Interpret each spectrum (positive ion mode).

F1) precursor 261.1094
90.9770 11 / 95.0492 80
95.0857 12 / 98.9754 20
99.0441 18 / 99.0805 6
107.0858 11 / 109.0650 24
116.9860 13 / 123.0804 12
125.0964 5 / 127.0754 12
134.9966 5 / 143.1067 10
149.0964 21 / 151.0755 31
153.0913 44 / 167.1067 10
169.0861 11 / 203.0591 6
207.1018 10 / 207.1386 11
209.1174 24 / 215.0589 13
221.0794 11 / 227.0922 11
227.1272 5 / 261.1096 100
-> The ion is C13H18NaO4+. This ion alone may not settle the call. Estimated probability 0.90. RT 84 s.
Fragment ions: 261.1096: C13H18NaO4+ (precursor); 221.0794: C10H14NaO4+ (C3H4 lost); 209.1174: C12H17O3+ (CHNaO lost); 207.1018: C12H15O3+ (CH3NaO lost); 169.0861: C9H13O3+ (C4H5NaO lost); 167.1067: C10H15O2+ (C3H3NaO2 lost); 153.0913: C9H13O2+; 151.0755: C9H11O2+; 149.0964: C10H13O+; 143.1067: C8H15O2+; 127.0754: C7H11O2+; 125.0964: C8H13O+; 123.0804: C8H11O+; 109.0650: C7H9O+; 107.0858: C8H11+; 99.0805: C6H11O+; 99.0441: C5H7O2+; 95.0857: C7H11+; 95.0492: C6H7O+

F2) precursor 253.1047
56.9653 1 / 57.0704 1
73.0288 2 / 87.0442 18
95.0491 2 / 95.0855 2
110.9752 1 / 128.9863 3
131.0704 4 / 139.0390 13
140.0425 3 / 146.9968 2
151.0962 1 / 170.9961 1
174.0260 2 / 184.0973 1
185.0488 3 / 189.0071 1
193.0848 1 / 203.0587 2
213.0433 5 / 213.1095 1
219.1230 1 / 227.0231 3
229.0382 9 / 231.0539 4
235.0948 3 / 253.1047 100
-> Likely formula C11H18O5 ([M+Na]+, ion C11H18NaO5+). Estimated probability 0.94. RT 84 s.
Fragment ions: 253.1047: C11H18NaO5+ (precursor); 235.0948: C11H16NaO4+ (H2O lost); 193.0848: C9H14NaO3+ (C2H4O2 lost); 151.0962: C6H15O4+; 139.0390: C7H7O3+; 131.0704: C6H11O3+; 95.0855: C7H11+; 95.0491: C6H7O+; 87.0442: C4H7O2+; 73.0288: C3H5O2+; 57.0704: C4H9+

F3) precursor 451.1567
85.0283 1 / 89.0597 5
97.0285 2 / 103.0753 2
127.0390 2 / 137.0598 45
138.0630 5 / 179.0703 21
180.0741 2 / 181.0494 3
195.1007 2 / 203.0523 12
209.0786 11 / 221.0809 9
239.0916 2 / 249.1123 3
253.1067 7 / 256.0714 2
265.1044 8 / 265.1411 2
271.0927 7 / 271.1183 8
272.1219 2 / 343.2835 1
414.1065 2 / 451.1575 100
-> Likely formula C20H28O10 ([M+Na]+, ion C20H28NaO10+). Estimated probability 0.98. RT 105 s.
Fragment ions: 451.1575: C20H28NaO10+ (precursor); 271.1183: C13H19O6+; 271.0927: C14H16NaO4+; 265.1044: C12H18NaO5+; 253.1067: C13H17O5+; 249.1123: C14H17O4+; 239.0916: C12H15O5+; 221.0809: C12H13O4+; 209.0786: C9H14NaO4+; 203.0523: C6H12NaO6+; 181.0494: C9H9O4+; 179.0703: C10H11O3+; 137.0598: C8H9O2+; 127.0390: C6H7O3+; 103.0753: C5H11O2+; 97.0285: C5H5O2+; 89.0597: C4H9O2+

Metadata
Sample origin: Homo sapiens
Acquired on: Q Exactive
Method: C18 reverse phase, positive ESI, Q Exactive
Material: arm skin swab
Time: day 2
Extract: ethanol-water (9:1)
